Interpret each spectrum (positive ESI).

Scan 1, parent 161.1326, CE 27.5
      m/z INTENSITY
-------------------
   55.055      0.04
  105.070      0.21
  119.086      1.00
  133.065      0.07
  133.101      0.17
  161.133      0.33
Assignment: Composition C12H17+; not identified further. Estimated probability 1.00.
Peak assignments: 55.055: C4H7+; 105.070: C8H9+ (C4H8 lost); 119.086: C9H11+ (C3H6 lost); 133.101: C10H13+ (C2H4 lost); 161.133: C12H17+ precursor

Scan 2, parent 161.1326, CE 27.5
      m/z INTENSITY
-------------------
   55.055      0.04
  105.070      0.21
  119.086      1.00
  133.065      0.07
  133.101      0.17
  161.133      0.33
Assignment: Composition C12H17+; not identified further. Estimated probability 1.00.
Peak assignments: 55.055: C4H7+; 105.070: C8H9+ (C4H8 lost); 119.086: C9H11+ (C3H6 lost); 133.101: C10H13+ (C2H4 lost); 161.133: C12H17+ precursor

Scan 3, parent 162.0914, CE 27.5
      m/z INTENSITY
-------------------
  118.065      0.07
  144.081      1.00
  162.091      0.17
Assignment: Likely formula C10H11NO ([M+H]+, ion C10H12NO+). Class: Indoles and derivatives. Estimated probability 0.94.
Peak assignments: 118.065: C8H8N+ (C2H4O lost); 144.081: C10H10N+ (H2O lost); 162.091: C10H12NO+ precursor

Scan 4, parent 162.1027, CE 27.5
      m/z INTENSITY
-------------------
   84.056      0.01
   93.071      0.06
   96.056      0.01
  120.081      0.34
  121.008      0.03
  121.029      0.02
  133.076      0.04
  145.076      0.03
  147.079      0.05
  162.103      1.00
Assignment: Likely formula C9H11N3 ([M+H]+, ion C9H12N3+). Estimated probability 0.96.
Peak assignments: 84.056: C3H6N3+ (C6H6 lost); 93.071: C7H9+ (C2H3N3 lost); 96.056: C4H6N3+ (C5H6 lost); 120.081: C8H10N+ (CH2N2 lost); 133.076: C8H9N2+ (CH3N lost); 145.076: C9H9N2+ (NH3 lost); 147.079: C8H9N3+•; 162.103: C9H12N3+ precursor
Chance of each structure for C9H11N3 [M+H]+: 4,5-dihydro-1H-1,3-benzodiazepin-2-amine, NC1=NCCc2ccccc2N1: 18%; 4,7-dimethyl-7aH-cyclopenta[d]pyrimidin-2-amine, CC1=CC=C2C(C)=NC(N)=NC12: 10%; 5-methyl-1,4-dihydroquinazolin-2-amine, Cc1cccc2c1CN=C(N)N2: 9%; 5-methyl-1,7-dihydrodiazirino[1,2-a]indazol-4-amine, Cc1cc2c(cc1N)N1CN1C2: 6%; other: 57%

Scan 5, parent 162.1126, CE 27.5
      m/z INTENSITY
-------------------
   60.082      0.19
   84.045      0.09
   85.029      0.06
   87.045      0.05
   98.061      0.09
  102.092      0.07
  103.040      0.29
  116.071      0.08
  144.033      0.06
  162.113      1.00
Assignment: Composition C7H16NO3+; not identified further. Estimated probability 1.00.
Peak assignments: 60.082: C3H10N+; 84.045: C4H6NO+ (C3H10O2 lost); 85.029: C4H5O2+ (C3H11NO lost); 87.045: C4H7O2+ (C3H9NO lost); 98.061: C5H8NO+ (C2H8O2 lost); 102.092: C5H12NO+ (C2H4O2 lost); 103.040: C4H7O3+ (C3H9N lost); 116.071: C5H10NO2+ (C2H6O lost); 162.113: C7H16NO3+ precursor

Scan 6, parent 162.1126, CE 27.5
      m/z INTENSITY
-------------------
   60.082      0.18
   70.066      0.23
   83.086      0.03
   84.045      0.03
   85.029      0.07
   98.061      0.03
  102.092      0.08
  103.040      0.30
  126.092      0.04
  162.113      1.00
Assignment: Composition C7H16NO3+; not identified further. Estimated probability 1.00.
Peak assignments: 60.082: C3H10N+; 70.066: C4H8N+ (C3H8O3 lost); 83.086: C6H11+ (CH5NO3 lost); 84.045: C4H6NO+ (C3H10O2 lost); 85.029: C4H5O2+ (C3H11NO lost); 98.061: C5H8NO+ (C2H8O2 lost); 102.092: C5H12NO+ (C2H4O2 lost); 103.040: C4H7O3+ (C3H9N lost); 126.092: C7H12NO+ (2 H2O lost); 162.113: C7H16NO3+ precursor

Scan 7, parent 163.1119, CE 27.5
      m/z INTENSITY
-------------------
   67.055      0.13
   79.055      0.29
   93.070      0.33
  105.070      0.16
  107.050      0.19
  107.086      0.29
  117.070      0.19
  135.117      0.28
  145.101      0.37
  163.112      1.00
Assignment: Composition C11H15O+; not identified further. Estimated probability 1.00.
Peak assignments: 67.055: C5H7+ (C6H8O lost); 79.055: C6H7+ (C5H8O lost); 93.070: C7H9+ (C4H6O lost); 105.070: C8H9+ (C3H6O lost); 107.050: C7H7O+ (C4H8 lost); 107.086: C8H11+ (C3H4O lost); 117.070: C9H9+ (C2H6O lost); 135.117: C10H15+ (CO lost); 145.101: C11H13+ (H2O lost); 163.112: C11H15O+ precursor

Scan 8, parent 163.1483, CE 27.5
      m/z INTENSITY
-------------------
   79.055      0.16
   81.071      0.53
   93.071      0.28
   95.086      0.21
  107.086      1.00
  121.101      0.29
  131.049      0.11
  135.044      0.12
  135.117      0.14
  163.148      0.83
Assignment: Composition C12H19+; not identified further. Estimated probability 1.00.
Peak assignments: 79.055: C6H7+ (C6H12 lost); 81.071: C6H9+ (C6H10 lost); 93.071: C7H9+ (C5H10 lost); 95.086: C7H11+ (C5H8 lost); 107.086: C8H11+ (C4H8 lost); 121.101: C9H13+ (C3H6 lost); 135.117: C10H15+ (C2H4 lost); 163.148: C12H19+ precursor

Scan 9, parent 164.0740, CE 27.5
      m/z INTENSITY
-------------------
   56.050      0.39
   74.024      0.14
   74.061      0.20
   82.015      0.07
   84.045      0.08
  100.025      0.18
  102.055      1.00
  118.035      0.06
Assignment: [M]+, C6H14NO2S, C[S+](C)CCC(N)C(=O)O, S-methylmethionine [level 2]. Belongs to Organic acids and derivatives > Carboxylic acids and derivatives. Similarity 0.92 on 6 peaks.
Peak assignments: 56.050: C3H6N+; 74.024: C2H4NO2+ (C4H10S lost); 74.061: C3H8NO+ (C3H6OS lost); 84.045: C4H6NO+ (C2H8OS lost); 102.055: C4H8NO2+ (*CCC(N)C(=O)O)

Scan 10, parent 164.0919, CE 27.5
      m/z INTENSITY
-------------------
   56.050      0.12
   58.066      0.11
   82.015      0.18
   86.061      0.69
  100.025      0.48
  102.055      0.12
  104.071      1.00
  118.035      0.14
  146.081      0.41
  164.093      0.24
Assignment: Likely formula C6H13NO4 ([M+H]+, ion C6H14NO4+). Class: Carboxylic acids and derivatives. Estimated probability 0.97.
Peak assignments: 56.050: C3H6N+; 58.066: C3H8N+; 86.061: C4H8NO+ (C2H6O3 lost); 102.055: C4H8NO2+ (C2H6O2 lost); 104.071: C4H10NO2+ (C2H4O2 lost); 146.081: C6H12NO3+ (H2O lost); 164.093: C6H14NO4+ precursor

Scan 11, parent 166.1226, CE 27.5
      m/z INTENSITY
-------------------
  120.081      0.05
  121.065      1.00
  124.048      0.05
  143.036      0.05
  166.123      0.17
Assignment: Composition C10H16NO+; not identified further. Estimated probability 1.00.
Peak assignments: 120.081: C8H10N+ (C2H6O lost); 121.065: C8H9O+ (C2H7N lost); 166.123: C10H16NO+ precursor

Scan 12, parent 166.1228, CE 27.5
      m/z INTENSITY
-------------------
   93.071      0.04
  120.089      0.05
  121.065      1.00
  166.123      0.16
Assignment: Composition C10H16NO+; not identified further. Estimated probability 1.00.
Peak assignments: 93.071: C7H9+ (C3H7NO lost); 121.065: C8H9O+ (C2H7N lost); 166.123: C10H16NO+ precursor

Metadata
Study organism: Selaginella moellendorffii
MS platform: Q Exactive
Data set: Reference metabolome of Selaginella moellendorffii, several tissues, redundant spectra removed
